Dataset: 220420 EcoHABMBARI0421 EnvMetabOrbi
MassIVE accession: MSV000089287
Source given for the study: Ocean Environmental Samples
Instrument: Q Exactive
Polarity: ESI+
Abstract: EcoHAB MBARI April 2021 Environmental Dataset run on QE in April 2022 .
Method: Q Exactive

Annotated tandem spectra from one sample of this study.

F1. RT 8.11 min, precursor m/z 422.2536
89.060(2) 107.049(4)[C7H7O+] 133.086(1) 135.081(72)[C9H11O+] 161.096(2) 179.107(56)[C11H15O2+] 223.133(100)[C13H19O3+] 267.159(4)
Call: Ion formula C23H36NO6+; adduct and structure open. Likely class: Benzene and substituted derivatives. Estimated probability 1.00.

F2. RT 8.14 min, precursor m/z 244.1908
81.070(6)[C6H9+] 83.086(7)[C6H11+] 93.070(6)[C7H9+] 95.086(4) 107.086(5)[C8H11+] 121.101(5)[C9H13+] 149.133(26)[C11H17+] 159.117(5)[C12H15+] 166.159(20)[C11H20N+] 167.143(12)[C11H19O+]
177.128(4) 184.170(4)[C11H22NO+] 194.154(11)[C12H20NO+] 212.165(100)[C12H22NO2+]
Call: Likely formula C13H25NO3 ([M+H]+, ion C13H26NO3+). Likely class: Fatty Acyls. Estimated probability 1.00.

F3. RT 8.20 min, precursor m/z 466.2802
89.060(7) 107.049(4) 133.086(6) 135.081(65)[C9H11O+] 161.096(4)[C11H13O+] 179.107(65)[C11H15O2+] 223.133(100)[C13H19O3+] 267.159(17)[C15H23O4+] 311.186(3)
Call: Ion formula C25H40NO7+; adduct and structure open. Likely class: Benzene and substituted derivatives. Estimated probability 1.00.

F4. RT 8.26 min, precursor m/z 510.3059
89.060(18) 107.049(3) 121.065(1) 133.065(2) 133.086(16) 135.081(69)[C9H11O+] 161.096(11)[C11H13O+] 179.107(28)[C11H15O2+] 205.122(2) 223.133(100)[C13H19O3+]
267.159(43)[C15H23O4+] 311.186(14)[C17H27O5+]
Call: Likely formula C27H40O8 ([M+NH4]+, ion C27H44NO8+). Likely class: Benzene and substituted derivatives. Estimated probability 0.98.
Candidates for C27H40O8 [M+NH4]+, with the chance of each: CC(C)(c1ccc(OCCOCCOCCO)cc1)c1ccc(OCCOCCOCCO)cc1, p=25% | CC(C)(c1ccc(OCCOCCO)cc1)c1ccc(OCCOCCOCCOCCO)cc1 (in silico), p=8% | CCC(c1ccc(OCCOCCOCCO)cc1)c1ccc(OCCOCCOCCO)cc1, p=4% | other, p=63%

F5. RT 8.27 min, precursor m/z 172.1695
100.112(4)[C6H14N+] 101.115(4) 109.101(1) 116.107(17)[C6H14NO+] 130.159(18)[C8H20N+] 142.147(1) 143.150(2) 148.977(1) 172.170(100)[C10H22NO+ precursor]
Call: Likely formula C10H21NO ([M+H]+, ion C10H22NO+). Likely class: Carboxylic acids and derivatives. Estimated probability 0.96.
Candidates for C10H21NO [M+H]+, with the chance of each: N,N-Dibutylacetamide, CCCCN(CCCC)C(C)=O, p=17% | other, p=83%

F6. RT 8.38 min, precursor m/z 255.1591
80.948(8) 95.086(8)[C7H11+] 109.101(16)[C8H13+] 121.101(4) 125.096(5)[C8H13O+] 135.080(5)[C9H11O+] 137.096(7)[C9H13O+] 139.076(16)[C8H11O2+] 149.132(12)[C11H17+] 151.148(11)[C11H19+]
167.143(8)[C11H19O+] 195.138(100)[C12H19O2+] 240.114(4) 255.160(8)[C14H23O4+ precursor]
Call: Ion formula C14H23O4+; adduct and structure open. Estimated probability 0.99.

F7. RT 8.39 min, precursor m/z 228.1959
81.070(29)[C6H9+] 83.086(9)[C6H11+] 91.054(7)[C7H7+] 93.070(8)[C7H9+] 95.086(41)[C7H11+] 109.101(11)[C8H13+] 119.085(13)[C9H11+] 133.101(15)[C10H13+] 161.133(19)[C12H17+] 175.148(8)[C13H19+]
179.143(8)[C12H19O+] 196.170(25)[C12H22NO+] 211.169(12)[C13H23O2+] 228.196(100)[C13H26NO2+ precursor]
Call: Ion formula C13H26NO2+; adduct and structure open. Estimated probability 1.00.

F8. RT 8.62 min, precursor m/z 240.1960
89.060(1) 96.081(1) 100.112(10)[C6H14N+] 111.044(70)[C6H7O2+] 126.128(3) 128.143(11)[C8H18N+] 130.159(100)[C8H20N+] 167.154(5) 169.170(1) 195.124(1)
240.196(9)[C14H26NO2+ precursor]
Call: Likely formula C14H25NO2 ([M+H]+, ion C14H26NO2+). Estimated probability 0.92.
Candidates for C14H25NO2 [M+H]+, with the chance of each: [5-[(octylamino)methyl]furan-2-yl]methanol, CCCCCCCCNCc1ccc(CO)o1, p=45% | [5-[(dibutylamino)methyl]furan-2-yl]methanol, CCCCN(CCCC)Cc1ccc(CO)o1, p=24% | [5-[[bis(2-methylpropyl)amino]methyl]furan-2-yl]methanol, CC(C)CN(Cc1ccc(CO)o1)CC(C)C, p=4% | other, p=27%

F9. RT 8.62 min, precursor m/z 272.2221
81.070(6)[C6H9+] 83.086(5)[C6H11+] 95.086(13)[C7H11+] 109.101(10)[C8H13+] 121.101(9)[C9H13+] 135.117(8)[C10H15+] 138.128(5)[C9H16N+] 152.143(9)[C10H18N+] 166.159(4)[C11H20N+] 191.179(7)[C14H23+]
208.206(22)[C14H26N+] 209.190(6)[C14H25O+] 236.201(13)[C15H26NO+] 254.212(100)[C15H28NO2+]
Call: Likely formula C15H29NO3 ([M+H]+, ion C15H30NO3+). Estimated probability 0.98.
Candidates for C15H29NO3 [M+H]+, with the chance of each: 15-amino-15-oxopentadecanoic acid, NC(=O)CCCCCCCCCCCCCC(=O)O (in silico), p=16% | other, p=84%

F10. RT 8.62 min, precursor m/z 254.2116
81.070(18)[C6H9+] 83.086(13)[C6H11+] 95.086(28)[C7H11+] 97.101(11)[C7H13+] 109.101(26)[C8H13+] 121.101(17)[C9H13+] 135.116(15)[C10H15+] 136.076(13)[C8H10NO+] 138.128(12)[C9H16N+] 152.143(20)[C10H18N+]
191.180(12)[C14H23+] 208.206(47)[C14H26N+] 236.201(19)[C15H26NO+] 254.212(100)[C15H28NO2+ precursor]
Call: Ion formula C15H28NO2+; adduct and structure open. Estimated probability 0.99.

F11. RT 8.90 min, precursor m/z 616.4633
97.065(2) 99.080(4)[C6H11O+] 101.096(4)[C6H13O+] 115.075(13)[C6H11O2+] 117.091(100)[C6H13O2+] 173.118(1) 175.133(41)[C9H19O3+] 233.175(16)[C12H25O4+] 251.186(2) 291.217(4)
309.228(1) 349.260(1) 599.435(2) 616.465(1)[C30H66NO11+ precursor]
Call: [M+NH4]+ of C30H62O11: PPG (10), CC(O)COC(C)COC(C)COC(C)COC(C)COC(C)COC(C)COC(C)COC(C)COC(C)CO, or an isomer much like it. Likely class: Organooxygen compounds. Estimated probability 0.95.
Candidates for C30H62O11 [M+NH4]+, with the chance of each: PPG (10), CC(O)COC(C)COC(C)COC(C)COC(C)COC(C)COC(C)COC(C)COC(C)COC(C)CO, p=48% | CC(O)COC(C)COC(C)COC(C)COC(C)COCC(C)OCC(C)OCC(C)OCC(C)OCC(C)O, p=10% | other, p=42%

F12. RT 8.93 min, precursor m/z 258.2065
81.070(10)[C6H9+] 83.086(7)[C6H11+] 93.070(4)[C7H9+] 95.086(8)[C7H11+] 97.101(5)[C7H13+] 107.086(8)[C8H11+] 121.101(7)[C9H13+] 163.148(23)[C12H19+] 173.133(8)[C13H17+] 180.175(24)[C12H22N+]
181.159(10)[C12H21O+] 198.185(4) 208.170(12)[C13H22NO+] 226.180(100)[C13H24NO2+]
Call: Likely formula C14H27NO3 ([M+H]+, ion C14H28NO3+). Likely class: Fatty Acyls. Estimated probability 0.99.
Candidates for C14H27NO3 [M+H]+, with the chance of each: COC(=O)CCCCCCCCCCCC(N)=O (in silico), p=9% | 14-amino-14-oxotetradecanoic acid, NC(=O)CCCCCCCCCCCCC(=O)O (in silico), p=3% | other, p=88%

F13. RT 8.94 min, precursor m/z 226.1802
81.070(28)[C6H9+] 83.086(20)[C6H11+] 91.054(32)[C7H7+] 93.070(12)[C7H9+] 95.086(23)[C7H11+] 97.101(17)[C7H13+] 107.086(21)[C8H11+] 121.101(17)[C9H13+] 163.148(35)[C12H19+] 173.133(10)[C13H17+]
180.175(78)[C12H22N+] 181.159(10)[C12H21O+] 208.169(20)[C13H22NO+] 226.180(100)[C13H24NO2+ precursor]
Call: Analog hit: Brassylic acid | O=C(O)CCCCCCCCCCCC(=O)O | [M+H-H2O]+ | delta -0.9840 | +HN -O. 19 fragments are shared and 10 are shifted. That gives C13H24NO2+. Most simply O replaced by NH (such as acid to amide), position undetermined. Treat the relationship as a lead only. Possibly an in-source product of F12.

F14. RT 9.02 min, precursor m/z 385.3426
84.044(2) 102.055(3) 116.071(69)[C5H10NO2+] 214.180(100)[C12H24NO2+] 227.212(2) 325.322(7)[C20H41N2O+] 385.343(47)[C22H45N2O3+ precursor]
Call: Likely formula C22H44N2O3 ([M+H]+, ion C22H45N2O3+). Likely class: Organonitrogen compounds. Estimated probability 0.99.

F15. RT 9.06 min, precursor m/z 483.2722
81.070(2) 83.086(9)[C6H11+] 95.086(2) 97.101(10)[C7H13+] 98.984(9)[H4O4P+] 101.060(6)[C5H9O2+] 111.117(3) 121.101(3) 135.117(2) 155.011(21)[C3H8O5P+]
173.021(2) 237.221(4)[C16H29O+] 311.258(100)[C19H35O3+] 447.251(13)[C22H40O7P+]
Call: Likely formula C22H43O9P ([M+H]+, ion C22H44O9P+). Likely class: Glycerophospholipids. Estimated probability 0.99.

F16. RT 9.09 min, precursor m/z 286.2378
81.070(19)[C6H9+] 83.086(15)[C6H11+] 95.086(34)[C7H11+] 97.101(21)[C7H13+] 109.101(19)[C8H13+] 121.101(16)[C9H13+] 175.149(14)[C13H19+] 177.164(54)[C13H21+] 195.175(47)[C13H23O+] 210.186(22)[C13H24NO+]
212.201(37)[C13H26NO+] 213.185(13)[C13H25O2+] 230.212(100)[C13H28NO2+] 269.211(70)[C16H29O3+]
Call: Ion formula C16H32NO3+; adduct and structure open. Estimated probability 0.97.

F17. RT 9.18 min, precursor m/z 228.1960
81.070(42)[C6H9+] 83.086(34)[C6H11+] 93.070(13)[C7H9+] 95.086(100)[C7H11+] 97.101(27)[C7H13+] 109.101(64)[C8H13+] 111.080(11)[C7H11O+] 119.085(19)[C9H11+] 133.101(23)[C10H13+] 147.117(13)[C11H15+]
151.148(10)[C11H19+] 175.148(68)[C13H19+] 193.159(28)[C13H21O+] 228.196(12)[C13H26NO2+ precursor]
Call: Ion formula C13H26NO2+; adduct and structure open. Likely class: Fatty Acyls. Estimated probability 1.00.

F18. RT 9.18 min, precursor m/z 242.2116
81.070(15)[C6H9+] 83.086(9)[C6H11+] 93.070(9)[C7H9+] 95.086(24)[C7H11+] 97.101(4)[C7H13+] 109.101(16)[C8H13+] 119.086(7)[C9H11+] 133.101(9)[C10H13+] 147.117(5)[C11H15+] 175.148(13)[C13H19+]
193.159(5)[C13H21O+] 210.185(29)[C13H24NO+] 225.185(10)[C14H25O2+] 242.212(100)[C14H28NO2+ precursor]
Call: Ion formula C14H28NO2+; adduct and structure open. Estimated probability 1.00.

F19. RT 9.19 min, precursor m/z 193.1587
81.070(28)[C6H9+] 91.054(13)[C7H7+] 93.070(20)[C7H9+] 95.086(44)[C7H11+] 105.070(16)[C8H9+] 107.086(16)[C8H11+] 109.101(25)[C8H13+] 119.086(34)[C9H11+] 133.101(37)[C10H13+] 135.117(13)[C10H15+]
147.117(17)[C11H15+] 149.133(19)[C11H17+] 175.148(94)[C13H19+] 193.159(100)[C13H21O+ precursor]
Call: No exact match. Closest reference: FA 14:1 ([M+H-H2O]+ 209.1900), shifted by -16.0313 (-CH4). 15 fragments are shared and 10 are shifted. That gives C13H21O+. Treat the relationship as a lead only. Possibly an in-source product of F17.

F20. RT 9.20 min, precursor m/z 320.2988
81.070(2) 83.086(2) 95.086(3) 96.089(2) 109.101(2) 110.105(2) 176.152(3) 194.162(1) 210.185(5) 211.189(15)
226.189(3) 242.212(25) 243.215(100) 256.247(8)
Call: Unknown.
